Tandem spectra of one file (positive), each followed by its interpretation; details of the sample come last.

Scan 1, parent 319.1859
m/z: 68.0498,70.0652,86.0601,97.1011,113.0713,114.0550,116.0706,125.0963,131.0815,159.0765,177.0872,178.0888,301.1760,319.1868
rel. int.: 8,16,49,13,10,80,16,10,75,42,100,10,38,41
annotation: C4H6N+,C4H8N+,C4H8NO+,C7H13+,C5H9N2O+,C5H8NO2+,C5H10NO2+,C8H13O+,C5H11N2O2+,C6H11N2O3+,C6H13N2O4+,-,C14H25N2O5+ (H2O lost),C14H27N2O6+ (precursor)
Result: C14H27N2O6+; most likely C14H26N2O6 as [M+H]+. No structure assigned. Class: Carboxylic acids and derivatives. Estimated probability 0.94. Observed at 5.5 min.

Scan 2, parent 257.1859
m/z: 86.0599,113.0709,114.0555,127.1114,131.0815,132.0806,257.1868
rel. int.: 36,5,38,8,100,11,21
annotation: C4H8NO+,C5H9N2O+,C5H8NO2+,C8H15O+,C5H11N2O2+,C9H10N+,C13H25N2O3+ (precursor)
Result: C13H25N2O3+; most likely C13H24N2O3 as [M+H]+. No structure assigned. Estimated probability 0.80. Observed at 5.8 min.

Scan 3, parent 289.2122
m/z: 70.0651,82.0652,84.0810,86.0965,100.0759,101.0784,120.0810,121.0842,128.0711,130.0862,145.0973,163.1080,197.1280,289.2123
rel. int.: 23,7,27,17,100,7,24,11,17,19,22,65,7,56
annotation: C4H8N+,C5H8N+,C5H10N+,C5H12N+,C5H10NO+,-,C8H10N+,-,C6H10NO2+,C6H12NO2+,C6H13N2O2+,C6H15N2O3+,-,C14H29N2O4+ (precursor)
Result: C14H29N2O4+; most likely C14H28N2O4 as [M+H]+. No structure assigned. Class: Carboxylic acids and derivatives. Estimated probability 0.97. Observed at 6.2 min.

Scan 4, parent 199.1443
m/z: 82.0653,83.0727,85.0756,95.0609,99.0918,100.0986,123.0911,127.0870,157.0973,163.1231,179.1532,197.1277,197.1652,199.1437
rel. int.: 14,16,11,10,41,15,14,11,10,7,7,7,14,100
annotation: C5H8N+,-,C4H9N2+,C5H7N2+,C5H11N2+,-,C7H11N2+ (C3H8O2 lost),C6H11N2O+ (C4H8O lost),C7H13N2O2+ (C3H6 lost),C10H15N2+ (2 H2O lost),-,-,-,C10H19N2O2+ (precursor)
Result: Ion formula C10H19N2O2+; adduct and structure open. Estimated probability 0.93. Observed at 6.4 min.

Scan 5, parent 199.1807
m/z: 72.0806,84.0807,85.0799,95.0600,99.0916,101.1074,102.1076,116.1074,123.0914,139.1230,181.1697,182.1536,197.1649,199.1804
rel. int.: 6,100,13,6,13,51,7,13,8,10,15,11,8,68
annotation: C4H10N+,C5H10N+,-,C5H7N2+,C5H11N2+,C5H13N2+ (C6H10O lost),-,C6H14NO+ (C5H9N lost),-,C8H15N2+ (C3H8O lost),C11H21N2+ (H2O lost),C11H20NO+ (NH3 lost),-,C11H23N2O+ (precursor)
Result: Ion formula C11H23N2O+; adduct and structure open. Estimated probability 0.99. Observed at 6.6 min.

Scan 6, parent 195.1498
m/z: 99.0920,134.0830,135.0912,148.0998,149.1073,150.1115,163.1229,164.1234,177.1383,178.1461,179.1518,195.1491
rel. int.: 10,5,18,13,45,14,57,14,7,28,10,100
annotation: C5H11N2+ (C6H8O lost),-,C8H11N2+ (C3H8O lost),C9H12N2+•,C9H13N2+ (C2H6O lost),-,C10H15N2+ (CH4O lost),-,C11H17N2+ (H2O lost),C11H18N2+•,-,C11H19N2O+ (precursor)
Result: Ion formula C11H19N2O+; adduct and structure open. Class: Diazines. Estimated probability 1.00. Observed at 6.7 min.

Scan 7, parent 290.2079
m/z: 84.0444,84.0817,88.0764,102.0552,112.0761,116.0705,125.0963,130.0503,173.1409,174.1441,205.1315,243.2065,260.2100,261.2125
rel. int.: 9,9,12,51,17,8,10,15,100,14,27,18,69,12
annotation: -,C5H10N+,C4H10NO+,C4H8NO2+,-,C5H10NO2+,C8H13O+,-,-,-,-,-,-,-
Result: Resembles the [M+H]+ spectrum of Fragin (CCCCCCCC(=O)NCC(C(C)C)[N+]([O-])=NO, m/z 274.2125); the precursor differs by +O. Formula C13H27N3O4, [M+H]+. The link is tentative. Observed at 6.9 min.

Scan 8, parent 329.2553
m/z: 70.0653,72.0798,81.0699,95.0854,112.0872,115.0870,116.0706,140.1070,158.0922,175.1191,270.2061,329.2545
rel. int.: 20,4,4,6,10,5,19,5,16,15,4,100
annotation: C4H8N+,-,C6H9+,C7H11+,C5H10N3+,C5H11N2O+,C5H10NO2+,C8H14NO+,C6H12N3O2+,C6H15N4O2+,C15H28NO3+ (CH5N3 lost),C16H33N4O3+ (precursor)
Result: C16H33N4O3+; most likely C16H32N4O3 as [M+H]+. No structure assigned. Estimated probability 0.97. Observed at 7.5 min.

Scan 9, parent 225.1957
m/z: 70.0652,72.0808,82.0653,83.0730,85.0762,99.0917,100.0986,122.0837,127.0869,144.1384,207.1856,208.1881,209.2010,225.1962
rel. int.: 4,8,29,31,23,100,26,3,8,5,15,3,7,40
annotation: C4H8N+,C4H10N+,C5H8N+,-,C4H9N2+,C5H11N2+,-,-,C6H11N2O+ (C7H14 lost),C8H18NO+ (C5H7N lost),C13H23N2+ (H2O lost),-,-,C13H25N2O+ (precursor)
Result: Ion formula C13H25N2O+; adduct and structure open. Estimated probability 0.98. Observed at 8.8 min.

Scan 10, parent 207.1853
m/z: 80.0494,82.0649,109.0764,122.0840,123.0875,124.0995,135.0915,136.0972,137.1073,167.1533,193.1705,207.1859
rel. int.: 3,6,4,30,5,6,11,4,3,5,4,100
annotation: C5H6N+,C5H8N+,C6H9N2+ (C7H14 lost),C7H10N2+•,-,-,C8H11N2+ (C5H12 lost),-,C8H13N2+ (C5H10 lost),C10H19N2+ (C3H4 lost),C12H21N2+ (CH2 lost),C13H23N2+ (precursor)
Result: Ion formula C13H23N2+; adduct and structure open. Estimated probability 0.99. Observed at 8.8 min.

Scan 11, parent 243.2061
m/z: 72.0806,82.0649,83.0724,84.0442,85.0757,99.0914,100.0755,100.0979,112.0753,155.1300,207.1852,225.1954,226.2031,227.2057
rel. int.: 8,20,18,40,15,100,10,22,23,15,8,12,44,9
annotation: C4H10N+,C5H8N+,-,C4H6NO+,C4H9N2+,C5H11N2+,C5H10NO+,-,C6H10NO+,-,C13H23N2+ (2 H2O lost),C13H25N2O+ (H2O lost),-,-
Result: Ion formula probably C13H27N2O2+. Estimated probability 0.75. Observed at 9.0 min.

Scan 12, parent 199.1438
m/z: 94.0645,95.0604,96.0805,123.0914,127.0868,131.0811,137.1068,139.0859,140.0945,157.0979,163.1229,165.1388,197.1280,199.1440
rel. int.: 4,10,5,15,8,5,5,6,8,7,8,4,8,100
annotation: C6H8N+,C5H7N2+,C6H10N+,C7H11N2+ (C3H8O2 lost),C6H11N2O+ (C4H8O lost),C5H11N2O2+ (C5H8 lost),C8H13N2+ (C2H6O2 lost),C7H11N2O+ (C3H8O lost),-,C7H13N2O2+ (C3H6 lost),C10H15N2+ (2 H2O lost),-,-,C10H19N2O2+ (precursor)
Result: Ion formula probably C10H19N2O2+. Estimated probability 0.76. Observed at 9.1 min.

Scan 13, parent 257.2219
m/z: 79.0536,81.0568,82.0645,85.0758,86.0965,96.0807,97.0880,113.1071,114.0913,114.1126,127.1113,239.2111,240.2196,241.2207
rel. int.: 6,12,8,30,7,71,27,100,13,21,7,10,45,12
annotation: C6H7+,-,C5H8N+,C4H9N2+,C5H12N+,C6H10N+,-,C6H13N2+,C6H12NO+,-,C8H15O+,C14H27N2O+ (H2O lost),-,-
Result: Ion formula probably C14H29N2O2+. Estimated probability 0.79. Observed at 9.4 min.

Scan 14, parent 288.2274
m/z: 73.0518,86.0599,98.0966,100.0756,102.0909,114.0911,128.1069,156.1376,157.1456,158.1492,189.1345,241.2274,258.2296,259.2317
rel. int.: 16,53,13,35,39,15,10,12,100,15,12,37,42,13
annotation: -,C4H8NO+,C6H12N+,C5H10NO+,C5H12NO+,C6H12NO+,C7H14NO+,C9H18NO+,-,-,-,-,-,-
Result: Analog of Fragin (CCCCCCCC(=O)NCC(C(C)C)[N+]([O-])=NO); mass difference +14.0157, +CH2. Formula C14H29N3O3, [M+H]+. Probably one more CH2 (methylated form or homolog); the site is not known. Observed at 10.1 min.

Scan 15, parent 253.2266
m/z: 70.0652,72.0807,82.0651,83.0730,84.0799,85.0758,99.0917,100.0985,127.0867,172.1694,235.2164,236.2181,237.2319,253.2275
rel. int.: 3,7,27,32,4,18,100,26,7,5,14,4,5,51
annotation: -,C4H10N+,C5H8N+,-,-,C4H9N2+,C5H11N2+,-,C6H11N2O+,C10H22NO+ (C5H7N lost),C15H27N2+ (H2O lost),-,-,C15H29N2O+ (precursor)
Result: Ion formula probably C15H29N2O+. Estimated probability 0.88. Observed at 10.6 min.

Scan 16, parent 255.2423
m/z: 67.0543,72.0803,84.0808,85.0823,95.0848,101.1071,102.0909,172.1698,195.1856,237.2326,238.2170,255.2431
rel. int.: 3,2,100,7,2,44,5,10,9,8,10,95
annotation: C5H7+,-,C5H10N+,-,C7H11+,C5H13N2+,-,C10H22NO+ (C5H9N lost),-,-,C15H28NO+ (NH3 lost),C15H31N2O+ (precursor)
Result: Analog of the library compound (CCCCCCCCCC(=O)NCCCCCN); mass difference -2.0157, -H2. Likely C15H30N2O, observed as [M+H]+. Likely change: two fewer hydrogens (one more ring or double bond). The scaffold is a hypothesis. Observed at 11.3 min.

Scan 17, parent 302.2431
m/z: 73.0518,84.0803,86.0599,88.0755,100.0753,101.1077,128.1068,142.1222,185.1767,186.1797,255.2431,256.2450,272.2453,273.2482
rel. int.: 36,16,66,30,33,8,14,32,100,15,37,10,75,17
annotation: -,C5H10N+,C4H8NO+,C4H10NO+,C5H10NO+,C5H13N2+,C7H14NO+,C8H16NO+,-,-,-,-,-,-
Result: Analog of Fragin (CCCCCCCC(=O)NCC(C(C)C)[N+]([O-])=NO); mass difference +28.0313, +C2H4. Likely C15H31N3O3, observed as [M+H]+. Suggests C2H4 more (chain two carbons longer, or two methyls). Observed at 11.4 min.

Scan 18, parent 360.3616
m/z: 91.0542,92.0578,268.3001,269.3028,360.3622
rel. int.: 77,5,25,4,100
annotation: C7H7+,-,C18H38N+ (C7H8 lost),-,C25H46N+ (precursor)
Result: [M]+ of C25H46N: Cetalkonium, CCCCCCCCCCCCCCCC[N+](C)(C)Cc1ccccc1, or an isomer much like it. Class: Benzene and substituted derivatives. Estimated probability 0.95. Observed at 14.6 min.
Possible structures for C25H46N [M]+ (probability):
- Cetalkonium, CCCCCCCCCCCCCCCC[N+](C)(C)Cc1ccccc1 0.95
- none of these 0.05

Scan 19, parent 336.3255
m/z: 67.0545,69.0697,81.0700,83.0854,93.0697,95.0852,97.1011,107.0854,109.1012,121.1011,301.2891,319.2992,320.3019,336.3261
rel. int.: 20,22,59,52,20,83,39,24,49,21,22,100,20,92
annotation: C5H7+,C5H9+,C6H9+,C6H11+,C7H9+,C7H11+,C7H13+,C8H11+,C8H13+,C9H13+,C22H37+ (H2O + NH3 lost),C22H39O+ (NH3 lost),-,C22H42NO+ (precursor)
Result: C22H42NO+; most likely C22H41NO as [M+H]+. No structure assigned. Estimated probability 0.93. Observed at 16.7 min.

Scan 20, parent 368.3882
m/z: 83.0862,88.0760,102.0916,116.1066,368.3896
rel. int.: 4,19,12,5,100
annotation: C6H11+,C4H10NO+,C5H12NO+,C6H14NO+,C24H50NO+ (precursor)
Result: C24H50NO+; most likely C24H49NO as [M+H]+. No structure assigned. Estimated probability 0.97. Observed at 20.4 min.
Possible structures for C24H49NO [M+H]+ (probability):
- tetracosanamide, CCCCCCCCCCCCCCCCCCCCCCCC(N)=O 0.41
- 4-icosylmorpholine, CCCCCCCCCCCCCCCCCCCCN1CCOCC1 0.04
- none of these 0.55

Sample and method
Organism: Burkholderia cenocepacia
MS platform: impact II
Sample metadata: genotype: wild type; method: positive mode, impact II; medium: M9 minimal medium; strain: K56-2; extract: C18 SPE
Study: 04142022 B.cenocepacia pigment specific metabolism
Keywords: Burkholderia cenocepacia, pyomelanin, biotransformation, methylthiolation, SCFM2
